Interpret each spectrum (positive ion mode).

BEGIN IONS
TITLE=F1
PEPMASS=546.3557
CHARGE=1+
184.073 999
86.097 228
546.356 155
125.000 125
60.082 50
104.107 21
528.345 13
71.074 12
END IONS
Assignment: Fragments are those of a lysophosphatidylcholine. Mass fits LPC 20:3, C28H52NO7P, as [M+H]+. CE 27.5.
Assigned peaks: 546.356 precursor; 184.073 C5H15NO4P+; 125.000 C2H6O4P+; 86.097 C5H12N+; 60.082 C3H10N+

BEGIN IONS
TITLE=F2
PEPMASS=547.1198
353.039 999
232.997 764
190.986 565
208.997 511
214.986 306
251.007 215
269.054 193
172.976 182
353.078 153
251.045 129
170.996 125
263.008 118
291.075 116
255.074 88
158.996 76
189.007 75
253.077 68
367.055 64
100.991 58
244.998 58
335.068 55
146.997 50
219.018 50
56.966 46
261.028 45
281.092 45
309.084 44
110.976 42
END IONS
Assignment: Not annotated. CE 27.5.

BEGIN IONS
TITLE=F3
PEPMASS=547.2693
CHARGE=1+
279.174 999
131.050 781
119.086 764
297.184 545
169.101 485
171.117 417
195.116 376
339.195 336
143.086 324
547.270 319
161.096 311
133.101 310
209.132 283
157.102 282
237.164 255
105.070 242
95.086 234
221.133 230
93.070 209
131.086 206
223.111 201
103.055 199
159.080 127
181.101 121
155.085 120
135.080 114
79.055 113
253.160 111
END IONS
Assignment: Composition C33H39O7+; not identified further. Class: Prenol lipids. CE 27.5.
Assigned peaks: 547.270 precursor; 297.184 C20H25O2+; 279.174 C20H23O+; 253.160 C18H21O+; 237.164 C18H21+; 223.111 C16H15O+; 221.133 C17H17+; 209.132 C16H17+; 195.116 C15H15+; 181.101 C14H13+; 171.117 C13H15+; 169.101 C13H13+; 161.096 C11H13O+; 159.080 C11H11O+; 157.102 C12H13+; 155.085 C12H11+; 143.086 C11H11+; 135.080 C9H11O+; 133.101 C10H13+; 131.086 C10H11+; 131.050 C9H7O+; 119.086 C9H11+; 105.070 C8H9+; 103.055 C8H7+; 95.086 C7H11+; 93.070 C7H9+; 79.055 C6H7+

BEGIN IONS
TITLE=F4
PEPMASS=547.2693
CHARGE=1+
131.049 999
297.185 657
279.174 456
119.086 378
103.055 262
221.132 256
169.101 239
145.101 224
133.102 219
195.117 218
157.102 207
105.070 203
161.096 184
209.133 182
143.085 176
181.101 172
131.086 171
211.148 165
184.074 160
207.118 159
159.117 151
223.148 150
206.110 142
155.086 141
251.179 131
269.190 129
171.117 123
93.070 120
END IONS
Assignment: Composition C33H39O7+; not identified further. CE 27.5.
Assigned peaks: 297.185 C20H25O2+; 279.174 C20H23O+; 269.190 C19H25O+; 251.179 C19H23+; 223.148 C17H19+; 221.132 C17H17+; 211.148 C16H19+; 209.133 C16H17+; 207.118 C16H15+; 206.110 C16H14+•; 195.117 C15H15+; 184.074 C9H12O4+•; 181.101 C14H13+; 171.117 C13H15+; 169.101 C13H13+; 161.096 C11H13O+; 159.117 C12H15+; 157.102 C12H13+; 155.086 C12H11+; 145.101 C11H13+; 143.085 C11H11+; 133.102 C10H13+; 131.086 C10H11+; 131.049 C9H7O+; 119.086 C9H11+; 105.070 C8H9+; 103.055 C8H7+; 93.070 C7H9+

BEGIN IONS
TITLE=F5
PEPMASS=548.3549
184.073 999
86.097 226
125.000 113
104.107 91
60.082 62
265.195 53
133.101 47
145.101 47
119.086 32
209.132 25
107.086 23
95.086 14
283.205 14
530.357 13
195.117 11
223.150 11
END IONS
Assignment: Unknown. CE 27.5.

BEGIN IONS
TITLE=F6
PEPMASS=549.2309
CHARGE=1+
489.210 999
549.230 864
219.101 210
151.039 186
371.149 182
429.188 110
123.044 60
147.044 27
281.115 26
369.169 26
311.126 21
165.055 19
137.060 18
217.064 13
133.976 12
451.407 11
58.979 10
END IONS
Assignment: Ion C26H38NaO11+, likely [M+Na]+ of C26H38O11; structure open. CE 27.5.
Assigned peaks: 549.230 precursor; 489.210 C24H34NaO9+ (C2H4O2 lost); 429.188 C22H30NaO7+; 219.101 C13H15O3+; 151.039 C8H7O3+; 123.044 C7H7O2+

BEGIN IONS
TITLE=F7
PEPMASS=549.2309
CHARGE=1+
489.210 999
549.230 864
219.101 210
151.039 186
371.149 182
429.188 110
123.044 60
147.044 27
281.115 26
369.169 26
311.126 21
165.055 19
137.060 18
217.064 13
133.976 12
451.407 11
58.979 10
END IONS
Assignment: Ion C26H38NaO11+, likely [M+Na]+ of C26H38O11; structure open. Class: Prenol lipids. CE 27.5.
Assigned peaks: 549.230 precursor; 489.210 C24H34NaO9+ (C2H4O2 lost); 429.188 C22H30NaO7+; 219.101 C13H15O3+; 151.039 C8H7O3+; 123.044 C7H7O2+

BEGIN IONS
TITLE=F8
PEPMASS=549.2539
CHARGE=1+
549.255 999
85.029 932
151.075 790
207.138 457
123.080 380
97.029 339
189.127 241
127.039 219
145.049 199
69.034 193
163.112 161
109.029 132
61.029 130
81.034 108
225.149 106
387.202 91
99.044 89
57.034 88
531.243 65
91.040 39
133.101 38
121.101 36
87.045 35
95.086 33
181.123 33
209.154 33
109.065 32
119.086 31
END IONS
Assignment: Composition C25H41O13+; not identified further. CE 27.5.
Assigned peaks: 549.255 precursor; 531.243 C25H39O12+ (H2O lost); 387.202 C19H31O8+; 225.149 C13H21O3+; 207.138 C13H19O2+; 189.127 C13H17O+; 163.112 C11H15O+; 151.075 C9H11O2+; 145.049 C6H9O4+; 133.101 C10H13+; 127.039 C6H7O3+; 123.080 C8H11O+; 109.029 C6H5O2+; 99.044 C5H7O2+; 97.029 C5H5O2+; 91.040 C3H7O3+; 85.029 C4H5O2+; 81.034 C5H5O+; 69.034 C4H5O+; 61.029 C2H5O2+; 57.034 C3H5O+

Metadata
Study organism: Taxus wallichiana var. chinensis
Acquired on: Q Exactive
Data set: Reference metabolome of Taxus wallichiana var. chinensis, several tissues, redundant spectra removed
